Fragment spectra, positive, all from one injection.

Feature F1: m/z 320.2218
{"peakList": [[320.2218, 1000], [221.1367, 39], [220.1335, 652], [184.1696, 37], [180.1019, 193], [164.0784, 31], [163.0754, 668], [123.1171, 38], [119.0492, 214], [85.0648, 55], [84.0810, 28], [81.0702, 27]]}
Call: C19H30NO3+; most likely C19H29NO3 as [M+H]+. No structure assigned. Eluted at 204 s.
Peak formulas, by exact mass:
  m/z 81.0702 C6H9+
  m/z 84.0810 C5H10N+
  m/z 85.0648 C5H9O+
  m/z 119.0492 C8H7O+
  m/z 123.1171 C9H15+
  m/z 163.0754 C10H11O2+
  m/z 180.1019 C10H14NO2+
  m/z 184.1696 C11H22NO+
  m/z 220.1335 C13H18NO2+
  m/z 320.2218 C19H30NO3+ precursor
Candidates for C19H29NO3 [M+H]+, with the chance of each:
  0.15 Cc1ccc(C(=O)OCCN2C(C)(C)CC(O)CC2(C)C)cc1 (in silico)
  0.85 none of these

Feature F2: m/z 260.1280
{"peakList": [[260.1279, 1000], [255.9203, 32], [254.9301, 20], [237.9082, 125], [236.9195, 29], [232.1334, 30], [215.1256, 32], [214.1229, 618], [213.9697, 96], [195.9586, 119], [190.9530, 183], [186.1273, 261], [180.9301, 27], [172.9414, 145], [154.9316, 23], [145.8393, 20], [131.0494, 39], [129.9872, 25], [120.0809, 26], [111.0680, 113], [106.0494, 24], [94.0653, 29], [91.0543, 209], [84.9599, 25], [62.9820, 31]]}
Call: Ion formula C15H18NO3+; adduct and structure open. Eluted at 204 s.
Peak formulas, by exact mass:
  m/z 91.0543 C7H7+
  m/z 94.0653 C6H8N+
  m/z 120.0809 C8H10N+
  m/z 131.0494 C9H7O+
  m/z 186.1273 C13H16N+ (loss of C2H2O3)
  m/z 214.1229 C14H16NO+ (loss of CH2O2)
  m/z 232.1334 C14H18NO2+ (loss of CO)
  m/z 260.1279 C15H18NO3+ precursor

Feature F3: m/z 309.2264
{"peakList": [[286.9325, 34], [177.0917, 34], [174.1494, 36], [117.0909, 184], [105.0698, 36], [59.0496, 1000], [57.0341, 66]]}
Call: C15H33O6+; most likely C15H32O6 as [M+H]+. No structure assigned. Eluted at 205 s.
Peak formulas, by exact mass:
  m/z 57.0341 C3H5O+
  m/z 59.0496 C3H7O+
  m/z 117.0909 C6H13O2+
Candidates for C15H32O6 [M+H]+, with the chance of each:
  0.28 PPG (5), CC(O)COC(C)COC(C)COC(C)COC(C)CO
  0.08 CC(O)COCC(C)OC(C)COCC(C)OC(C)CO
  0.04 CC(O)COC(C)COCC(C)OCC(C)OCC(C)O
  0.03 OCCCOCCCOCCCOCCCOCCCO
  0.57 none of these

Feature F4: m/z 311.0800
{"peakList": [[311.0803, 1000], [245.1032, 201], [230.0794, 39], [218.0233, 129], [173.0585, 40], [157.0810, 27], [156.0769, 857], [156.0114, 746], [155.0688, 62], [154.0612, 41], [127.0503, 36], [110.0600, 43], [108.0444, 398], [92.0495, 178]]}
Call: C12H14N4O4S, seen as [M+H]+. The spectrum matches Sulfadimethoxine, COc1cc(NS(=O)(=O)c2ccc(N)cc2)nc(OC)n1 (MSI level 2). Ambiguous: Sulfadoxine (COc1ncnc(NS(=O)(=O)c2ccc(N)cc2)c1OC) fits too. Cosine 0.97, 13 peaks. Eluted at 215 s.
Peak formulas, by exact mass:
  m/z 92.0495 C6H6N+
  m/z 108.0444 C6H6NO+
  m/z 110.0600 C6H8NO+
  m/z 127.0503 C5H7N2O2+
  m/z 154.0612 C6H8N3O2+
  m/z 156.0114 C6H6NO2S+
  m/z 156.0769 C6H10N3O2+
  m/z 218.0233 C6H8N3O4S+ (loss of C6H7N)
  m/z 245.1032 C12H13N4O2+ (loss of H2O2S)
  m/z 311.0803 C12H15N4O4S+ precursor

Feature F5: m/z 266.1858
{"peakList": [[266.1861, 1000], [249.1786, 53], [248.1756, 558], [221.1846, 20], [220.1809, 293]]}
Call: C14H24N3O2+; most likely C14H23N3O2 as [M+H]+. No structure assigned. Eluted at 217 s.
Peak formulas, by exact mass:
  m/z 220.1809 C13H22N3+ (loss of CH2O2)
  m/z 248.1756 C14H22N3O+ (loss of H2O)
  m/z 266.1861 C14H24N3O2+ precursor

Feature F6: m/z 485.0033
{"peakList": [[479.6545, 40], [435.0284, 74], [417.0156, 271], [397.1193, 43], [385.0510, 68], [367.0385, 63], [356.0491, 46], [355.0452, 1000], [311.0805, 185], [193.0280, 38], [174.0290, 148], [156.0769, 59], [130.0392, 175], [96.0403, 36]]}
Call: No confident match or formula. Eluted at 218 s.

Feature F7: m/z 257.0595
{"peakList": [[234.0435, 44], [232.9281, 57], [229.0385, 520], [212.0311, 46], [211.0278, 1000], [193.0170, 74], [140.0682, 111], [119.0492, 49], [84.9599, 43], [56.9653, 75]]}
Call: Unknown. Eluted at 222 s.

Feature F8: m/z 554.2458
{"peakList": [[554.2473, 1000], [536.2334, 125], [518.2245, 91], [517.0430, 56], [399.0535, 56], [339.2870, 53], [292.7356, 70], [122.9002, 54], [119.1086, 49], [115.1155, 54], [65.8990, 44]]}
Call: Not annotated. Eluted at 223 s.

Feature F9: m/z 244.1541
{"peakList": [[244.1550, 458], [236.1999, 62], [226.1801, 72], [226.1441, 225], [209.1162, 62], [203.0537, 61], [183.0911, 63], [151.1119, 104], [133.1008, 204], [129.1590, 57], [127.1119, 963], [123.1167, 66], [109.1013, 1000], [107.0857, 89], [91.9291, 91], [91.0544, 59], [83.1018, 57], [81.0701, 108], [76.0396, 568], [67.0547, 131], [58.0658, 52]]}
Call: Ion formula C12H22NO4+; adduct and structure open. Class: Carboxylic acids and derivatives. Eluted at 225 s.
Peak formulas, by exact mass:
  m/z 58.0658 C3H8N+
  m/z 67.0547 C5H7+
  m/z 76.0396 C2H6NO2+
  m/z 81.0701 C6H9+
  m/z 91.0544 C7H7+
  m/z 107.0857 C8H11+
  m/z 109.1013 C8H13+
  m/z 123.1167 C9H15+
  m/z 127.1119 C8H15O+
  m/z 133.1008 C10H13+
  m/z 151.1119 C10H15O+ (loss of C2H7NO3)
  m/z 226.1441 C12H20NO3+ (loss of H2O)
  m/z 244.1550 C12H22NO4+ precursor

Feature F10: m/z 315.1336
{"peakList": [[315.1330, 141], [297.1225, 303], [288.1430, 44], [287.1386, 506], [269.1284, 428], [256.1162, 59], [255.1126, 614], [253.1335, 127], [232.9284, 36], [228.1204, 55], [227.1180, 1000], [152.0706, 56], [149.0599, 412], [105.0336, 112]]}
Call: C17H19N2O4+; most likely C17H18N2O4 as [M+H]+. No structure assigned. Eluted at 228 s.
Peak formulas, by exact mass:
  m/z 105.0336 C7H5O+
  m/z 149.0599 C9H9O2+
  m/z 152.0706 C8H10NO2+
  m/z 227.1180 C14H15N2O+ (loss of C3H4O3)
  m/z 253.1335 C16H17N2O+ (loss of CH2O3)
  m/z 255.1126 C15H15N2O2+ (loss of C2H4O2)
  m/z 269.1284 C16H17N2O2+ (loss of CH2O2)
  m/z 287.1386 C16H19N2O3+ (loss of CO)
  m/z 297.1225 C17H17N2O3+ (loss of H2O)
  m/z 315.1330 C17H19N2O4+ precursor
Candidates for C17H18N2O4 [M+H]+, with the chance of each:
  0.20 C=CC1=C(C)C(=O)NC1=Cc1[nH]c(C=O)c(CCC(=O)O)c1C
  0.09 C=CC1=C(C)C(=Cc2[nH]c(C=O)c(CCC(=O)O)c2C)NC1=O
  0.71 none of these

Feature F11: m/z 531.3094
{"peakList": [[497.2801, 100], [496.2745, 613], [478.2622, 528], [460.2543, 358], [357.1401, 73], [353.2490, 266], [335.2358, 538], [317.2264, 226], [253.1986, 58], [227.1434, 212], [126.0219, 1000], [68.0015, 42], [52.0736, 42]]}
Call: C26H47N2O7S+; most likely C26H43NO7S as [M+NH4]+. No structure assigned. Eluted at 230 s.
Peak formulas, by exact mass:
  m/z 126.0219 C2H8NO3S+
  m/z 227.1434 C16H19O+
  m/z 253.1986 C16H29S+
  m/z 478.2622 C26H40NO5S+ (loss of 2 H2O + NH3)
  m/z 496.2745 C26H42NO6S+ (loss of H2O + NH3)
Candidates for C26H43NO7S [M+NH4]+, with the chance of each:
  0.14 CC(CCC(=O)NCCS(=O)(=O)O)C1CCC2C3C(=O)C(O)C4CC(O)CCC4(C)C3CCC12C (in silico)
  0.14 7-oxo-taurodeoxycholate, CC(CCC(=O)NCCS(=O)(=O)O)C1CCC2C3C(=O)CC4CC(O)CCC4(C)C3CC(O)C12C
  0.72 none of these

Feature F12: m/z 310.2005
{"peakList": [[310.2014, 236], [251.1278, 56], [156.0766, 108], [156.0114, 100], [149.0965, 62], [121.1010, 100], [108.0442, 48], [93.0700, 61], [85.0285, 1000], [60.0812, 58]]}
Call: Lipid: CAR 10:3 (C17H27NO4, [M+H]+). Eluted at 232 s.
Peak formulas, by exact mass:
  m/z 60.0812 C3H10N+
  m/z 85.0285 C4H5O2+
  m/z 93.0700 C7H9+
  m/z 108.0442 C6H6NO+
  m/z 121.1010 C9H13+
  m/z 149.0965 C10H13O+
  m/z 251.1278 C14H19O4+ (loss of C3H9N)
  m/z 310.2014 C17H28NO4+ precursor

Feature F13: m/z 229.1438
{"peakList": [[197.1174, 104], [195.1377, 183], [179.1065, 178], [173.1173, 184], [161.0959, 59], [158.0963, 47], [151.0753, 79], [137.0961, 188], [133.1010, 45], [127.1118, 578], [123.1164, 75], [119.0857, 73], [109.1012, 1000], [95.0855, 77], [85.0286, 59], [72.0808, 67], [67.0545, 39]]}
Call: C12H21O4+; most likely C12H20O4 as [M+H]+. No structure assigned. Eluted at 233 s.
Peak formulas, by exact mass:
  m/z 85.0286 C4H5O2+
  m/z 95.0855 C7H11+
  m/z 109.1012 C8H13+
  m/z 119.0857 C9H11+
  m/z 123.1164 C9H15+
  m/z 127.1118 C8H15O+
  m/z 133.1010 C10H13+ (loss of C2H8O4)
  m/z 137.0961 C9H13O+ (loss of C3H8O3)
  m/z 151.0753 C9H11O2+ (loss of C3H10O2)
  m/z 161.0959 C11H13O+ (loss of CH8O3)
  m/z 173.1173 C9H17O3+ (loss of C3H4O)
  m/z 179.1065 C11H15O2+ (loss of CH6O2)
  m/z 197.1174 C11H17O3+ (loss of CH4O)

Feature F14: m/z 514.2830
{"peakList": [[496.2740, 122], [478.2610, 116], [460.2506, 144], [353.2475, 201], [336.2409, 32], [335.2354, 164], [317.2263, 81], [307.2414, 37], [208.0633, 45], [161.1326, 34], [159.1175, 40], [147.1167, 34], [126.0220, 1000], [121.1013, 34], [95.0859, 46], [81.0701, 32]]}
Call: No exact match. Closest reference: taurohyocholic acid, CC(CCC(=O)NCCS(=O)(=O)O)C1CCC2C3C(O)C(O)C4CC(O)CCC4(C)C3CCC12C ([M+H-H2O]+ 498.2884), shifted by +15.9949 (+O). (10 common, 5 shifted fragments) That gives C26H44NO7S+. Treat the relationship as a lead only. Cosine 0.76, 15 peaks. Eluted at 234 s.
Peak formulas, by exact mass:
  m/z 81.0701 C6H9+
  m/z 95.0859 C7H11+
  m/z 121.1013 C9H13+
  m/z 126.0220 C2H8NO3S+
  m/z 147.1167 C11H15+
  m/z 159.1175 C12H15+
  m/z 161.1326 C12H17+
  m/z 208.0633 C7H14NO4S+
  m/z 353.2475 C24H33O2+
  m/z 478.2610 C26H40NO5S+ (loss of 2 H2O)
  m/z 496.2740 C26H42NO6S+ (loss of H2O)

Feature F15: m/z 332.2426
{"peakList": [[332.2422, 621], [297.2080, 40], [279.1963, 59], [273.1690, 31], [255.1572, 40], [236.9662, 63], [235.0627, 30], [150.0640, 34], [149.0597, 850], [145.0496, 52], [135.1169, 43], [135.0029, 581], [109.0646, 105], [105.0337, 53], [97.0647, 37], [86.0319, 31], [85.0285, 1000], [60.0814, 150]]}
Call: Level 3: CAR 10:0;O | C17H33NO5 | [M+H]+. Eluted at 235 s.
Peak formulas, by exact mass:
  m/z 60.0814 C3H10N+
  m/z 85.0285 C4H5O2+
  m/z 105.0337 C7H5O+
  m/z 109.0646 C7H9O+
  m/z 135.1169 C10H15+
  m/z 145.0496 C6H9O4+
  m/z 149.0597 C9H9O2+
  m/z 279.1963 C17H27O3+ (loss of 2 H2O + NH3)
  m/z 332.2422 C17H34NO5+ precursor

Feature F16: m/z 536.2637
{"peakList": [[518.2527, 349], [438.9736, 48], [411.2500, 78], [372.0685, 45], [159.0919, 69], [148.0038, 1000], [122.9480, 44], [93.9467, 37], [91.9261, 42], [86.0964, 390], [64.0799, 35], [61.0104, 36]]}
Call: C26H43NNaO7S+; most likely C26H43NO7S as [M+Na]+. No structure assigned. Eluted at 235 s.
Peak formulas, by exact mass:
  m/z 86.0964 C5H12N+
  m/z 411.2500 C24H36NaO4+

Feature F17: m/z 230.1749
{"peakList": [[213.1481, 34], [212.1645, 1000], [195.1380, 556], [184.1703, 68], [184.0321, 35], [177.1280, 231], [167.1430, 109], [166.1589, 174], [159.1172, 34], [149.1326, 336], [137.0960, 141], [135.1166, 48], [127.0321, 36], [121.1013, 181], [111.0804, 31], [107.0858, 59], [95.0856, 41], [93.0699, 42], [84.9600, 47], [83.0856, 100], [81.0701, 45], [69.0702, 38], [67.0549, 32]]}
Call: C12H24NO3+; most likely C12H23NO3 as [M+H]+. No structure assigned. Eluted at 237 s.
Peak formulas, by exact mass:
  m/z 81.0701 C6H9+
  m/z 83.0856 C6H11+
  m/z 93.0699 C7H9+
  m/z 95.0856 C7H11+
  m/z 107.0858 C8H11+
  m/z 121.1013 C9H13+
  m/z 135.1166 C10H15+ (loss of C2H9NO3)
  m/z 137.0960 C9H13O+ (loss of C3H11NO2)
  m/z 149.1326 C11H17+ (loss of CH7NO3)
  m/z 166.1589 C11H20N+ (loss of CH2O2 + H2O)
  m/z 167.1430 C11H19O+ (loss of CH5NO2)
  m/z 177.1280 C12H17O+ (loss of 2 H2O + NH3)
  m/z 184.1703 C11H22NO+ (loss of CH2O2)
  m/z 195.1380 C12H19O2+ (loss of H2O + NH3)
  m/z 212.1645 C12H22NO2+ (loss of H2O)
Candidates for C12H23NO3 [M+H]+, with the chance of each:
  0.21 12-amino-12-oxododecanoic acid, NC(=O)CCCCCCCCCCC(=O)O (in silico)
  0.79 none of these

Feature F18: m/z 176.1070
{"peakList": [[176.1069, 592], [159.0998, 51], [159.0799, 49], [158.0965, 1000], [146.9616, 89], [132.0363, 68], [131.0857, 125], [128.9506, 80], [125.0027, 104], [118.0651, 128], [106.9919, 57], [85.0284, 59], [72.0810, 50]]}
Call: Ion formula C11H14NO+; adduct and structure open. Eluted at 241 s.
Peak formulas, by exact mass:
  m/z 72.0810 C4H10N+
  m/z 118.0651 C8H8N+ (loss of C3H6O)
  m/z 131.0857 C10H11+ (loss of CH3NO)
  m/z 158.0965 C11H12N+ (loss of H2O)
  m/z 159.0799 C11H11O+ (loss of NH3)
  m/z 176.1069 C11H14NO+ precursor

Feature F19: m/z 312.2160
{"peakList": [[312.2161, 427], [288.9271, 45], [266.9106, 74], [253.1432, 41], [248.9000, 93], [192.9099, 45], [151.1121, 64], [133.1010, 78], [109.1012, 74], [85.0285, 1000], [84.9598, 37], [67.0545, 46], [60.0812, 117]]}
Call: Lipid: CAR 10:2 (C17H29NO4, [M+H]+). Eluted at 242 s.
Peak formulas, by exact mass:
  m/z 60.0812 C3H10N+
  m/z 67.0545 C5H7+
  m/z 85.0285 C4H5O2+
  m/z 109.1012 C8H13+
  m/z 133.1010 C10H13+
  m/z 151.1121 C10H15O+
  m/z 253.1432 C14H21O4+ (loss of C3H9N)
  m/z 312.2161 C17H30NO4+ precursor

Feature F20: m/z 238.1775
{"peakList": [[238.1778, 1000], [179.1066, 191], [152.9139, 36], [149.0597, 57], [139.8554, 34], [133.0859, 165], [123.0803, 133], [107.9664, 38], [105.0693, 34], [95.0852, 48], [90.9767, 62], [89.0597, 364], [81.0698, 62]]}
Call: Ion formula C12H25NNaO2+; adduct and structure open. Another ion of the same compound would help confirm this. Eluted at 242 s.
Peak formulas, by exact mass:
  m/z 81.0698 C6H9+
  m/z 95.0852 C7H11+
  m/z 105.0693 C8H9+
  m/z 123.0803 C8H11O+
  m/z 238.1778 C12H25NNaO2+ precursor

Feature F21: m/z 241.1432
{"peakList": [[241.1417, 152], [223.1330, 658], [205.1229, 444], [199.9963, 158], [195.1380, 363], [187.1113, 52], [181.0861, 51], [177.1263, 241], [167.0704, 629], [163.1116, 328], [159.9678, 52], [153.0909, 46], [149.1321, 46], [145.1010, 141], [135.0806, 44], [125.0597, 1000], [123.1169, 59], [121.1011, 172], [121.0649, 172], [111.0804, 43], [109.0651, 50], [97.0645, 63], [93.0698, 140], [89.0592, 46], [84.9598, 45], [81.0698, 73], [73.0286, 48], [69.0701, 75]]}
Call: C13H21O4+; most likely C13H20O4 as [M+H]+. No structure assigned. Eluted at 245 s.
Peak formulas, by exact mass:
  m/z 69.0701 C5H9+
  m/z 73.0286 C3H5O2+
  m/z 81.0698 C6H9+
  m/z 89.0592 C4H9O2+
  m/z 93.0698 C7H9+
  m/z 97.0645 C6H9O+
  m/z 109.0651 C7H9O+
  m/z 111.0804 C7H11O+
  m/z 121.0649 C8H9O+
  m/z 121.1011 C9H13+
  m/z 123.1169 C9H15+
  m/z 125.0597 C7H9O2+
  m/z 135.0806 C9H11O+
  m/z 145.1010 C11H13+ (loss of C2H8O4)
  m/z 149.1321 C11H17+ (loss of C2H4O4)
  m/z 153.0909 C9H13O2+ (loss of C4H8O2)
  m/z 163.1116 C11H15O+ (loss of C2H6O3)
  m/z 167.0704 C9H11O3+ (loss of C4H10O)
  m/z 181.0861 C10H13O3+ (loss of C3H8O)
  m/z 187.1113 C13H15O+ (loss of 3 H2O)
  m/z 195.1380 C12H19O2+ (loss of CH2O2)
  m/z 205.1229 C13H17O2+ (loss of 2 H2O)
  m/z 223.1330 C13H19O3+ (loss of H2O)
  m/z 241.1417 C13H21O4+ precursor

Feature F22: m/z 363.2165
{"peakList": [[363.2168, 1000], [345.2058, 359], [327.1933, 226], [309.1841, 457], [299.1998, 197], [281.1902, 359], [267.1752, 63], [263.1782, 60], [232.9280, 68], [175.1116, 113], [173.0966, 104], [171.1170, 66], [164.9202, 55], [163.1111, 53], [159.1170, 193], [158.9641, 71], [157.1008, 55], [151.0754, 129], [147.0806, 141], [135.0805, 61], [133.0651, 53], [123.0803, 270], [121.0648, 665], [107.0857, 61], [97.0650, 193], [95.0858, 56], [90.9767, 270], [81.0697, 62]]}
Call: C21H31O5+; most likely C21H30O5 as [M+H]+. No structure assigned. Eluted at 245 s.
Peak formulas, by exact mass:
  m/z 81.0697 C6H9+
  m/z 95.0858 C7H11+
  m/z 97.0650 C6H9O+
  m/z 107.0857 C8H11+
  m/z 121.0648 C8H9O+
  m/z 123.0803 C8H11O+
  m/z 133.0651 C9H9O+
  m/z 135.0805 C9H11O+
  m/z 147.0806 C10H11O+
  m/z 151.0754 C9H11O2+
  m/z 157.1008 C12H13+
  m/z 159.1170 C12H15+
  m/z 163.1111 C11H15O+
  m/z 171.1170 C13H15+
  m/z 173.0966 C12H13O+
  m/z 175.1116 C12H15O+
  m/z 267.1752 C19H23O+ (loss of C2H8O4)
  m/z 281.1902 C20H25O+ (loss of CH6O4)
  m/z 299.1998 C20H27O2+ (loss of CH2O2 + H2O)
  m/z 309.1841 C21H25O2+ (loss of 3 H2O)
  m/z 345.2058 C21H29O4+ (loss of H2O)
  m/z 363.2168 C21H31O5+ precursor
Candidates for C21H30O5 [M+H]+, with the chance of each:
  0.24 18-hydroxycorticosterone, CC12CCC(=O)C=C1CCC1C2C(O)CC2(CO)C(C(=O)CO)CCC12
  0.12 CC12CCC(=O)C=C1CCC1C2C(O)CC2(C)C(C(O)C(=O)O)CCC12
  0.11 CC12CCC(=O)C=C1CCC1C3CCC(O)(C(=O)CO)C3(C)CCC12O
  0.09 Hydrocortisone, CC12CCC(=O)C=C1CCC1C2C(O)CC2(C)C1CCC2(O)C(=O)CO
  0.06 6-Hydroxycorticosterone, CC12CCC(=O)C=C1C(O)CC1C2C(O)CC2(C)C(C(=O)CO)CCC12
  0.38 none of these
